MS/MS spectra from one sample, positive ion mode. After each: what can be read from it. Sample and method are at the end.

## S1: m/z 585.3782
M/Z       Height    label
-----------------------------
91.055    158       C7H7+
93.070    164       C7H9+
95.086    230       C7H11+
97.065    170       C6H9O+
105.070   158       C8H9+
107.086   688       C8H11+
109.065   224       C7H9O+
109.102   150       C8H13+
119.086   197       C9H11+
121.101   197       C9H13+
123.081   138       C8H11O+
133.101   153       C10H13+
135.081   1000      C9H11O+
149.096   134       C10H13O+
ID: Ion formula C35H53O7+; adduct and structure open. It comes off at 683 s.

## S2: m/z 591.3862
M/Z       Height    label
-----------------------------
151.073   110       C7H12NaO2+
203.104   10
223.130   62        C11H20NaO3+
233.115   134       C12H18NaO3+
261.146   13
291.156   350       C15H24NaO4+
333.203   127       C18H30NaO4+
345.203   106       C19H30NaO4+
363.215   14        C19H32NaO5+
391.245   276       C21H36NaO5+
445.292   75        C25H42NaO5+
463.303   16        C25H44NaO6+
491.298   220       C26H44NaO7+
591.387   1000      C32H56NaO8+ (precursor)
ID: Ion C32H56NaO8+, likely [M+Na]+ of C32H56O8; structure open. It comes off at 696 s.

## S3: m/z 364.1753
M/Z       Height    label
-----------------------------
81.071    281       C6H9+
84.960    343
91.055    271       C7H7+
95.086    608       C7H11+
105.034   259       C7H5O+
138.055   288       C7H8NO2+
147.081   490       C10H11O+
177.127   326       C12H17O+
200.092   668       C9H14NO4+
220.133   442       C13H18NO2+
243.138   356       C16H19O2+
323.154   376
346.165   263       C19H24NO5+
364.177   1000      C19H26NO6+ (precursor)
ID: Ion formula C19H26NO6+; adduct and structure open. It comes off at 685 s.

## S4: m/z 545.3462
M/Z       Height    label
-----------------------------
81.071    341       C6H9+
83.050    1000      C5H7O+
93.070    516       C7H9+
95.086    436       C7H11+
99.081    282       C6H11O+
105.070   291       C8H9+
107.086   532       C8H11+
109.065   356       C7H9O+
119.086   409       C9H11+
121.101   395       C9H13+
123.081   382       C8H11O+
131.086   291       C10H11+
133.101   303       C10H13+
145.101   252       C11H13+
ID: Ion formula C32H49O7+; adduct and structure open. It comes off at 720 s.

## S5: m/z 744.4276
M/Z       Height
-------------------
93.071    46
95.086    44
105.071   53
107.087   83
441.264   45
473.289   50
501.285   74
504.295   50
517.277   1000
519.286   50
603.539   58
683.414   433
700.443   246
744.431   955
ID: Not annotated. It comes off at 677 s.

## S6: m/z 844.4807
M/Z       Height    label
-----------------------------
95.050    28
107.086   18
140.069   92        C5H11NNaO2+
151.073   122       C7H12NaO2+
196.058   151       C7H11NNaO4+
205.121   28
214.070   22
223.130   99        C11H20NaO3+
378.188   267       C18H29NNaO6+
396.199   313       C18H31NNaO7+
439.249   48        C27H35O5+
471.272   746       C26H40NaO6+
671.415   25
844.481   1000      C44H71NNaO13+ (precursor)
ID: Ion C44H71NNaO13+, likely [M+Na]+ of C44H71NO13; structure open. Class: Macrolides and analogues. It comes off at 725 s.

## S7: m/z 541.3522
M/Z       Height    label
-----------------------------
83.050    804       C5H7O+
93.070    1000      C7H9+
95.086    747       C7H11+
105.070   523       C8H9+
107.086   782       C8H11+
109.065   534       C7H9O+
119.086   661       C9H11+
121.065   565       C8H9O+
121.101   511       C9H13+
123.081   744       C8H11O+
149.096   462       C10H13O+
163.112   634       C11H15O+
187.112   622       C13H15O+
189.127   467       C13H17O+
ID: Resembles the [M+H-2H2O]+ spectrum of Cucurbitacin IIb (CC(C)(O)CCC(=O)C(C)(O)C1C(O)CC2(C)C3CC=C4C(CC(O)C(O)C4(C)C)C3(C)C(=O)CC12C, m/z 485.3262); the precursor differs by +C3H4O. Ion formula C33H49O6+. The formula is firmer than the structure. It comes off at 702 s.

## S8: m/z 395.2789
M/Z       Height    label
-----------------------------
81.070    322       C6H9+
93.070    204       C7H9+
95.086    293       C7H11+
105.070   187       C8H9+
107.086   293       C8H11+
109.065   174       C7H9O+
119.086   220       C9H11+
121.101   191       C9H13+
133.101   171       C10H13+
145.101   235       C11H13+
159.117   289       C12H15+
341.248   244       C23H33O2+
359.258   799       C23H35O3+
377.268   1000      C23H37O4+
ID: Ion formula probably C23H39O5+. It comes off at 715 s.

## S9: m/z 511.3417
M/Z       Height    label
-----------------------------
81.070    330       C6H9+
93.070    372       C7H9+
95.086    486       C7H11+
107.086   847       C8H11+
109.065   327       C7H9O+
109.102   295       C8H13+
119.086   358       C9H11+
121.101   524       C9H13+
123.081   302       C8H11O+
133.101   331       C10H13+
135.081   894       C9H11O+
139.112   743       C9H15O+
185.117   1000      C10H17O3+
186.121   569
ID: Ion formula C32H47O5+; adduct and structure open. It comes off at 674 s.

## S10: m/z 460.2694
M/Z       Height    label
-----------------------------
81.070    24
83.050    28
91.055    32
93.070    29
95.086    23
107.086   102       C8H11+
119.086   1000      C9H11+
129.055   23
135.081   223       C9H11O+
139.112   34
185.117   35
281.138   30
344.183   76
415.211   43        C23H28N4NaO2+
ID: Formula C25H35N5O2 ([M+Na]+), rings plus double bonds: 11. No structure assigned. It comes off at 673 s.

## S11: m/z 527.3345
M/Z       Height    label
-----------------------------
83.050    540       C5H7O+
93.070    573       C7H9+
95.086    677       C7H11+
105.070   482       C8H9+
107.086   1000      C8H11+
109.065   689       C7H9O+
119.086   679       C9H11+
121.101   554       C9H13+
123.081   590       C8H11O+
133.101   576       C10H13+
135.081   432       C9H11O+
145.101   423       C11H13+
161.096   549       C11H13O+
527.336   406       C32H47O6+ (precursor)
ID: Ion formula probably C32H47O6+. It comes off at 707 s.

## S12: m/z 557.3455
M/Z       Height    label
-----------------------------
81.070    475       C6H9+
83.050    787       C5H7O+
93.070    786       C7H9+
95.086    747       C7H11+
99.044    473       C5H7O2+
107.086   1000      C8H11+
109.065   709       C7H9O+
119.086   628       C9H11+
121.101   543       C9H13+
123.081   465       C8H11O+
133.101   566       C10H13+
145.101   468       C11H13+
161.096   487       C11H13O+
163.112   554       C11H15O+
ID: Ion formula C33H49O7+; adduct and structure open. It comes off at 724 s.

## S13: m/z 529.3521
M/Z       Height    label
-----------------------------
81.070    138       C6H9+
95.086    137       C7H11+
105.070   113       C8H9+
107.086   382       C8H11+
109.065   245       C7H9O+
111.081   132       C7H11O+
121.101   253       C9H13+
125.096   212       C8H13O+
135.080   368       C9H11O+
139.112   632       C9H15O+
167.107   168       C10H15O2+
185.117   1000      C10H17O3+
365.193   172
511.344   121       C32H47O5+
ID: Ion formula C32H49O6+; adduct and structure open. It comes off at 691 s.

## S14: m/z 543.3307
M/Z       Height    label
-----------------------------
81.071    421       C6H9+
83.050    462       C5H7O+
93.070    562       C7H9+
95.086    890       C7H11+
99.044    654       C5H7O2+
99.081    444
107.086   1000      C8H11+
109.065   513       C7H9O+
109.102   656       C8H13+
119.086   572       C9H11+
121.101   530       C9H13+
123.081   515       C8H11O+
133.101   481       C10H13+
135.117   435       C10H15+
ID: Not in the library, but it fragments like Alisol C monoacetate (CC(=O)OC(CC(C)C1=C2CC(O)C3C4(C)CCC(=O)C(C)(C)C4CCC3(C)C2(C)CC1=O)C1OC1(C)C) offset by +13.9793 = +O -H2. Ion C32H47O7+, neutral C32H46O7. The link is tentative. It comes off at 713 s.

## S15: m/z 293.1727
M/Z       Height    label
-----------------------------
81.070    65        C6H9+
93.070    48        C7H9+
95.050    33        C6H7O+
95.086    69        C7H11+
107.086   53        C8H11+
109.065   67        C7H9O+
109.101   44        C8H13+
121.101   55        C9H13+
123.081   48        C8H11O+
153.089   119       C7H14NaO2+
163.073   112       C8H12NaO2+
247.183   35
275.202   37
293.173   1000      C15H26NaO4+ (precursor)
ID: Ion C15H26NaO4+, likely [M+Na]+ of C15H26O4; structure open. It comes off at 704 s.

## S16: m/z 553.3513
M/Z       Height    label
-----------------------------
93.070    533       C7H9+
95.086    415       C7H11+
105.070   323       C8H9+
107.086   1000      C8H11+
109.065   370       C7H9O+
109.102   300       C8H13+
119.086   413       C9H11+
121.102   338       C9H13+
123.081   369       C8H11O+
133.101   433       C10H13+
135.081   917       C9H11O+
161.096   437       C11H13O+
163.112   434       C11H15O+
173.132   334       C13H17+
ID: Ion formula C34H49O6+; adduct and structure open. It comes off at 674 s.

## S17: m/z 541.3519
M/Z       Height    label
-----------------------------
81.070    459       C6H9+
83.050    613       C5H7O+
93.070    1000      C7H9+
95.086    698       C7H11+
105.070   508       C8H9+
107.086   875       C8H11+
119.086   571       C9H11+
121.065   517       C8H9O+
121.101   459       C9H13+
123.081   449       C8H11O+
134.027   501
135.081   483       C9H11O+
163.112   622       C11H15O+
187.112   605       C13H15O+
ID: Ion C33H49O6+, likely [M+H]+ of C33H48O6; structure open. It comes off at 677 s.
Possible structures for C33H48O6 [M+H]+ (probability): 0.19 Leptomycin, CCC(C=CC1OC(=O)C=CC1C)=CC(C)CC=CC(C)=CC(C)C(=O)C(C)C(O)C(C)CC(C)=CC(=O)O; 0.81 other

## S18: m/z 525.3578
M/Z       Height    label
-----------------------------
93.070    131       C7H9+
95.086    130       C7H11+
105.070   122       C8H9+
107.086   359       C8H11+
109.065   121       C7H9O+
121.101   148       C9H13+
123.081   135       C8H11O+
125.096   236       C8H13O+
135.080   403       C9H11O+
135.117   139       C10H15+
153.127   458       C10H17O+
163.112   187       C11H15O+
199.133   1000      C11H19O3+
525.364   129       C33H49O5+ (precursor)
ID: Ion formula C33H49O5+; adduct and structure open. It comes off at 700 s.

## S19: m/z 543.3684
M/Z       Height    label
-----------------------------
81.071    292       C6H9+
93.070    302       C7H9+
95.086    285       C7H11+
107.086   677       C8H11+
109.065   439       C7H9O+
119.086   260       C9H11+
121.102   293       C9H13+
125.096   332       C8H13O+
135.081   733       C9H11O+
139.112   262       C9H15O+
153.127   446       C10H17O+
163.112   263       C11H15O+
185.117   375       C10H17O3+
199.133   1000      C11H19O3+
ID: Ion formula C33H51O6+; adduct and structure open. It comes off at 675 s.

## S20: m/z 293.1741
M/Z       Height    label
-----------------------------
81.070    374       C6H9+
93.070    226       C7H9+
95.086    227       C7H11+
107.086   559       C8H11+
109.065   1000      C7H9O+
109.102   245       C8H13+
119.086   279       C9H11+
121.101   587       C9H13+
123.081   750       C8H11O+
133.101   242       C10H13+
147.117   231       C11H15+
149.096   226       C10H13O+
153.055   293       C8H9O3+
189.127   236       C13H17O+
ID: Ion formula C17H25O4+; adduct and structure open. It comes off at 728 s.

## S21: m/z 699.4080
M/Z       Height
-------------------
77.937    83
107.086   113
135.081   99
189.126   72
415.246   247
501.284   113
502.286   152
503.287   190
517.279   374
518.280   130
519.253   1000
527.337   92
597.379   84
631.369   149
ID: Not annotated. It comes off at 693 s.

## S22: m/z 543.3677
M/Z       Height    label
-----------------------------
81.070    172       C6H9+
93.070    185       C7H9+
95.086    179       C7H11+
107.086   376       C8H11+
109.065   260       C7H9O+
109.102   137       C8H13+
119.086   148       C9H11+
121.101   151       C9H13+
123.081   178       C8H11O+
125.096   269       C8H13O+
135.080   358       C9H11O+
135.117   146       C10H15+
153.127   448       C10H17O+
199.133   1000      C11H19O3+
ID: Ion formula C33H51O6+; adduct and structure open. It comes off at 702 s.

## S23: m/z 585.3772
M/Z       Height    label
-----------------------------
81.071    438       C6H9+
93.070    681       C7H9+
95.086    509       C7H11+
105.070   330       C8H9+
107.086   1000      C8H11+
109.065   479       C7H9O+
109.102   354       C8H13+
119.086   481       C9H11+
121.065   347       C8H9O+
121.101   598       C9H13+
123.081   541       C8H11O+
133.101   376       C10H13+
135.081   387       C9H11O+
173.132   332       C13H17+
ID: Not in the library, but it fragments like carbenoxolone (CC1(C(=O)O)CCC2(C)CCC3(C)C(=CC(=O)C4C5(C)CCC(OC(=O)CCC(=O)O)C(C)(C)C5CCC43C)C2C1) offset by +14.0157 = +CH2. That gives C35H52O7 ([M+H]+). Treat the relationship as a lead only. It comes off at 708 s.

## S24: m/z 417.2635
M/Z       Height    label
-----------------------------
81.071    755       C6H9+
93.070    606       C7H9+
95.086    937       C7H11+
105.070   809       C8H9+
107.086   1000      C8H11+
108.089   449
109.065   561       C7H9O+
119.086   675       C9H11+
121.101   478       C9H13+
123.081   419       C8H11O+
133.101   833       C10H13+
134.105   551
163.112   570       C11H15O+
164.115   406
ID: Ion formula C25H37O5+; adduct and structure open. It comes off at 685 s.

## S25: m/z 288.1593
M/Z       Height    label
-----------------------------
70.066    83        C4H8N+
88.076    369       C4H10NO+
91.055    42        C7H7+
105.066   125
106.087   611       C4H12NO2+
131.086   43        C10H11+
172.112   86        C12H14N+
186.091   666       C12H12NO+
200.107   104       C13H14NO+
201.196   138
204.048   48
227.200   134
242.154   1000      C16H20NO+
288.161   113       C17H22NO3+ (precursor)
ID: Ion C17H22NO3+, likely [M+H]+ of C17H21NO3; structure open. It comes off at 690 s.

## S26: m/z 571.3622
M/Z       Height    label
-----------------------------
81.070    425       C6H9+
83.050    1000      C5H7O+
93.070    939       C7H9+
95.086    627       C7H11+
105.070   420       C8H9+
107.086   894       C8H11+
109.065   546       C7H9O+
119.086   572       C9H11+
121.101   440       C9H13+
127.039   484       C6H7O3+
135.080   507       C9H11O+
137.096   507       C9H13O+
145.101   428       C11H13+
571.363   628       C34H51O7+ (precursor)
ID: Ion formula C34H51O7+; adduct and structure open. It comes off at 677 s.

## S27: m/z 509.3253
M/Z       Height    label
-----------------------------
83.050    932       C5H7O+
93.070    735       C7H9+
95.086    821       C7H11+
105.070   650       C8H9+
107.086   1000      C8H11+
109.065   607       C7H9O+
119.086   729       C9H11+
121.101   727       C9H13+
123.081   548       C8H11O+
133.101   667       C10H13+
145.101   729       C11H13+
163.112   595
173.133   619       C13H17+
187.112   681
ID: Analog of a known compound (C#CCOC(=O)C1(C)CCC2(C)CCC3(C)C(=C2C1)CC(=O)C1C2(C)CCC(OC(C)=O)C(C)(C)C2CCC13C); mass difference -42.0470, -C3H6. So [M+H]+ of C32H44O5. Treat the relationship as a lead only. It comes off at 706 s.

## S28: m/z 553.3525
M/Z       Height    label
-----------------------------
81.071    364       C6H9+
91.055    390       C7H7+
93.070    604       C7H9+
95.086    539       C7H11+
105.070   362       C8H9+
107.086   971       C8H11+
109.065   377       C7H9O+
119.086   447       C9H11+
121.065   347       C8H9O+
121.102   341       C9H13+
127.039   415
133.101   382       C10H13+
135.080   1000      C9H11O+
163.112   478       C11H15O+
ID: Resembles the [M+H]+ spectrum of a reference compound (C#CCOC(=O)C1(C)CCC2(C)CCC3(C)C(=C2C1)CC(=O)C1C2(C)CCC(OC(C)=O)C(C)(C)C2CCC13C, m/z 551.3731); the precursor differs by +O -CH2. Likely C34H48O6, observed as [M+H]+. Treat the relationship as a lead only. It comes off at 699 s.

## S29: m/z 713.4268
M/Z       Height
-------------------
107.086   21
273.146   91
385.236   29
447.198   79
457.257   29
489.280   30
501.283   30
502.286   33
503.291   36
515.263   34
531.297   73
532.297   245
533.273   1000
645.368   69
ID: Unassigned. It comes off at 679 s.

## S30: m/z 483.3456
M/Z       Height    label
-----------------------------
81.070    299       C6H9+
93.070    377       C7H9+
95.086    567       C7H11+
105.070   341       C8H9+
107.086   1000      C8H11+
119.086   409       C9H11+
121.101   371       C9H13+
123.081   336       C8H11O+
133.101   439       C10H13+
135.081   938       C9H11O+
145.101   297       C11H13+
173.133   306       C13H17+
383.258   287       C25H35O3+
483.348   438       C31H47O4+ (precursor)
ID: Ion formula C31H47O4+; adduct and structure open. It comes off at 696 s.

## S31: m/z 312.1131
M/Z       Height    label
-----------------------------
81.070    28
83.086    29
91.055    33
93.070    30
99.081    37
100.084   32
140.049   24
167.060   186       C11H7N2+
185.071   1000      C11H9N2O+
213.066   323
268.070   41
276.204   23
294.213   50
312.112   570       C20H14N3O+ (precursor)
ID: Ion C20H14N3O+, likely [M+H]+ of C20H13N3O; structure open. It comes off at 717 s.
Possible structures for C20H13N3O [M+H]+ (probability): 0.16 (1H-Indol-3-yl)(9H-pyrido[3,4-b]indol-1-yl)methanone, O=C(c1c[nH]c2ccccc12)c1nccc2c1[nH]c1ccccc12; 0.10 Marinoquinoline F, O=C(c1c[nH]c2ccccc12)c1nc2ccccc2c2cc[nH]c12; 0.74 other

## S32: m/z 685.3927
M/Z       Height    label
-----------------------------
91.055    25
93.071    25
95.086    28
107.086   60        C8H11+
109.102   23
135.080   65        C9H11O+
273.146   42        C15H22NaO3+
331.190   28
445.221   40        C23H34NaO7+
501.247   122       C26H38NaO8+
503.261   852       C26H40NaO8+
615.352   55
653.367   25
685.392   1000      C37H58NaO10+ (precursor)
ID: Ion C37H58NaO10+, likely [M+Na]+ of C37H58O10; structure open. It comes off at 688 s.

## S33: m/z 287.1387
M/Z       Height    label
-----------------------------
115.054   30
142.065   77        C10H8N+
160.076   894       C10H10NO+
169.076   45        C11H9N2+
188.071   148       C11H10NO2+
223.123   319       C15H15N2+
241.133   1000      C15H17N2O+
287.139   535       C16H19N2O3+ (precursor)
ID: Ion C16H19N2O3+, likely [M+H]+ of C16H18N2O3; structure open. It comes off at 706 s.
Possible structures for C16H18N2O3 [M+H]+ (probability): 0.15 Cc1cc(C(=O)NC(C(=O)O)C(C)C)nc2ccccc12 (in silico); 0.85 other

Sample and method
Source: Streptomyces scabiei
Instrument: Q Exactive
Study design: Streptomyces scabiei 87.22 was grown on three media (modified MYM, YMS and OBA) and extracted with ethyl acetate. Medium-only controls were run alongside cultures to separate strain metabolites from medium background.
Run details: extract: ethyl acetate; genotype: wild type; strain: 87.22; medium: modified YMS agar
Study: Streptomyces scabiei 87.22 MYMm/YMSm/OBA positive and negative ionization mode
Keywords: plant pathogen Streptomyces scabiei
